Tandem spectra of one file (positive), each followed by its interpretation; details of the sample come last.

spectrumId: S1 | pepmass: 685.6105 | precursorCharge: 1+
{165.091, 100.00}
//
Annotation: Formula C45H80O4 ([M+H]+), rings plus double bonds: 6. No structure assigned. Retention 834 s. Collision energy 25.
Peak formulas, by exact mass: 165.091: C10H13O2+

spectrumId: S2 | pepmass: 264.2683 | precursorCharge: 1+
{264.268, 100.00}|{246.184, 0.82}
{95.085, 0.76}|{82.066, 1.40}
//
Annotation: Composition C18H34N+; not identified further. May be an in-source fragment. Retention 831 s. Collision energy 25.
Peak formulas, by exact mass: 82.066: C5H8N+; 95.085: C7H11+; 264.268: C18H34N+ (precursor)

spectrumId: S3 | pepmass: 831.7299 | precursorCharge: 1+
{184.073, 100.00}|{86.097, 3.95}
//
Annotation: Fragments are those of a sphingomyelin. Mass fits SM 43:0;O2, C48H99N2O6P, as [M+H]+. Retention 836 s. Collision energy 25.
Peak formulas, by exact mass: 184.073: C5H15NO4P+

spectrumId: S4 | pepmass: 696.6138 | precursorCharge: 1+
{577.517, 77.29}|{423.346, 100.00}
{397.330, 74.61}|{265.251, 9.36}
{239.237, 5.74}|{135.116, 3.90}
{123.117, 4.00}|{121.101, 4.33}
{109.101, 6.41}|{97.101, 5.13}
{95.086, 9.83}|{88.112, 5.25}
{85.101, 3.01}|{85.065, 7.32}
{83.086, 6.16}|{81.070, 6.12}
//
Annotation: Composition C42H82NO6+; not identified further. Retention 837 s. Collision energy 25.
Peak formulas, by exact mass: 81.070: C6H9+; 83.086: C6H11+; 85.065: C5H9O+; 95.086: C7H11+; 97.101: C7H13+; 109.101: C8H13+; 121.101: C9H13+; 239.237: C16H31O+; 397.330: C24H45O4+; 423.346: C26H47O4+; 577.517: C37H69O4+

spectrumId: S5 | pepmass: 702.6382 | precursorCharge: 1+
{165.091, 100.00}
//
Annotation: Formula only (level 4): ion C45H84NO4+; adduct uncertain. Retention 832 s. Collision energy 25.
Peak formulas, by exact mass: 165.091: C10H13O2+

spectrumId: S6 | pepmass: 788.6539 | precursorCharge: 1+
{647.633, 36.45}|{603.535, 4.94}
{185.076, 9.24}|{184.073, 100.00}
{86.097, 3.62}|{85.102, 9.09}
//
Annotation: Composition C45H91NO7P+; not identified further. Likely class: Glycerophospholipids. Retention 836 s. Collision energy 25.
Peak formulas, by exact mass: 85.102: C6H13+; 184.073: C5H15NO4P+; 647.633: C43H83O3+

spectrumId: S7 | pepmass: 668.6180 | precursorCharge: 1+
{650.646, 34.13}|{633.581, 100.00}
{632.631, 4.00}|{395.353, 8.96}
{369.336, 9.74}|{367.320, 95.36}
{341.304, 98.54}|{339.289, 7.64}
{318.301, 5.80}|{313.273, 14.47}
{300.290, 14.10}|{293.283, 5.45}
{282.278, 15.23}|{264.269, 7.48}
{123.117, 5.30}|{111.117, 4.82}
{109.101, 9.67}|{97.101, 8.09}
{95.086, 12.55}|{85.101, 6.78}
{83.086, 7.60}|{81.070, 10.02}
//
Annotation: Lipid: DG 18:0_20:1 (C41H78O5, [M+NH4]+). Retention 840 s. Collision energy 25.
Peak formulas, by exact mass: 81.070: C6H9+; 83.086: C6H11+; 85.101: C6H13+; 95.086: C7H11+; 97.101: C7H13+; 109.101: C8H13+; 111.117: C8H15+; 123.117: C9H15+; 264.269: C18H34N+; 282.278: C18H36NO+; 293.283: C20H37O+; 300.290: C18H38NO2+; 313.273: C19H37O3+; 318.301: C18H40NO3+; 339.289: C21H39O3+; 341.304: C21H41O3+; 367.320: C23H43O3+; 369.336: C23H45O3+; 395.353: C25H47O3+; 633.581: C41H77O4+

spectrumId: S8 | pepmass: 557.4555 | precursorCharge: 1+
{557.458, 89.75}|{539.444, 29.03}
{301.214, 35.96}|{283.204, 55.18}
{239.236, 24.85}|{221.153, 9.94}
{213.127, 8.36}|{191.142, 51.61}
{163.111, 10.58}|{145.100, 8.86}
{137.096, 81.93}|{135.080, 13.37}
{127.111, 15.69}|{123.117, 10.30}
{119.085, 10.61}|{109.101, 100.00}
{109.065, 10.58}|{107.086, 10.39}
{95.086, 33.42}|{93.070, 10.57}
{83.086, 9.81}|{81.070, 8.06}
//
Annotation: Composition C36H61O4+; not identified further. Retention 838 s. Collision energy 25.
Peak formulas, by exact mass: 81.070: C6H9+; 83.086: C6H11+; 93.070: C7H9+; 95.086: C7H11+; 107.086: C8H11+; 109.065: C7H9O+; 109.101: C8H13+; 119.085: C9H11+; 123.117: C9H15+; 127.111: C8H15O+; 135.080: C9H11O+; 137.096: C9H13O+; 163.111: C11H15O+; 191.142: C13H19O+; 221.153: C14H21O2+; 557.458: C36H61O4+ (precursor)

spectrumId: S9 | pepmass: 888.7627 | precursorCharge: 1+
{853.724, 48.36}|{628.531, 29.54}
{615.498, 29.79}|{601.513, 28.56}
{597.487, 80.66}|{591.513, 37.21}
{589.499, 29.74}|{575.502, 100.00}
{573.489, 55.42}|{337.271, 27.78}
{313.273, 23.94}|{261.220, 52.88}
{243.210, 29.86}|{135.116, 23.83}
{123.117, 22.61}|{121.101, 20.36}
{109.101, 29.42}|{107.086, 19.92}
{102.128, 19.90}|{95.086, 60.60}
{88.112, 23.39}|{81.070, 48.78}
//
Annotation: Composition C55H102NO7+; not identified further. Likely class: Glycerolipids. Retention 843 s. Collision energy 25.
Peak formulas, by exact mass: 81.070: C6H9+; 95.086: C7H11+; 107.086: C8H11+; 109.101: C8H13+; 121.101: C9H13+; 123.117: C9H15+; 135.116: C10H15+; 573.489: C37H65O4+; 575.502: C37H67O4+; 615.498: C39H67O5+; 628.531: C40H70NO4+

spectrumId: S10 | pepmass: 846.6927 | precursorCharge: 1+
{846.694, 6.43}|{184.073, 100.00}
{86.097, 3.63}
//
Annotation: Ion C48H97NO8P+, likely [M+H]+ of C48H96NO8P; structure open. Likely class: Glycerophospholipids. Retention 833 s. Collision energy 25.
Peak formulas, by exact mass: 184.073: C5H15NO4P+; 846.694: C48H97NO8P+ (precursor)

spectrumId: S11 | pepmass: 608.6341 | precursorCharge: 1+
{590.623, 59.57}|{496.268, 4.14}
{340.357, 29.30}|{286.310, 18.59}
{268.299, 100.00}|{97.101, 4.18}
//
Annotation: Ion C40H82NO2+, likely [M+H]+ of C40H81NO2; structure open. Likely class: Fatty Acyls. Retention 850 s. Collision energy 25.
Peak formulas, by exact mass: 97.101: C7H13+; 268.299: C18H38N+; 286.310: C18H40NO+; 340.357: C22H46NO+; 590.623: C40H80NO+
Structure candidates for C40H81NO2 [M+H]+, most likely first: 0.30 N-[(2S,3R)-3-hydroxyoctadecan-2-yl]docosanamide, CCCCCCCCCCCCCCCCCCCCCC(=O)NC(C)C(O)CCCCCCCCCCCCCCC; 0.05 CCCCCCCCCCCCCCCCCCCCCC(=O)NC(CO)CCCCCCCCCCCCCCCC (in silico); 0.65 something else

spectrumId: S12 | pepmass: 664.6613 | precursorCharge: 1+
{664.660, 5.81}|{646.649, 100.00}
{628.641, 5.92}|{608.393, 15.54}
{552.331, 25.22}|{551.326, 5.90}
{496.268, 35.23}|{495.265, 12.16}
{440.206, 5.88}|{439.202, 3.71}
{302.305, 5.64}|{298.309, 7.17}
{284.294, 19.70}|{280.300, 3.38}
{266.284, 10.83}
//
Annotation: Ion C43H86NO3+, likely [M+H]+ of C43H85NO3; structure open. Likely class: Sphingolipids. Retention 845 s. Collision energy 25.
Peak formulas, by exact mass: 266.284: C18H36N+; 284.294: C18H38NO+; 302.305: C18H40NO2+; 628.641: C43H82NO+; 646.649: C43H84NO2+; 664.660: C43H86NO3+ (precursor)

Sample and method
Source: Mus musculus
Acquired on: Thermo Q Exactive Plus Orbitrap
Study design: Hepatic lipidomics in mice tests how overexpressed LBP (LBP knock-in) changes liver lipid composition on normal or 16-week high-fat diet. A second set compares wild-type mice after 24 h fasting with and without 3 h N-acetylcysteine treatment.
Method: positive mode, reversed phase C18
Time: 3 h NAC
Treatment: 24 h fasting then N-acetylcysteine
Genotype: wild type
Material: liver
Project: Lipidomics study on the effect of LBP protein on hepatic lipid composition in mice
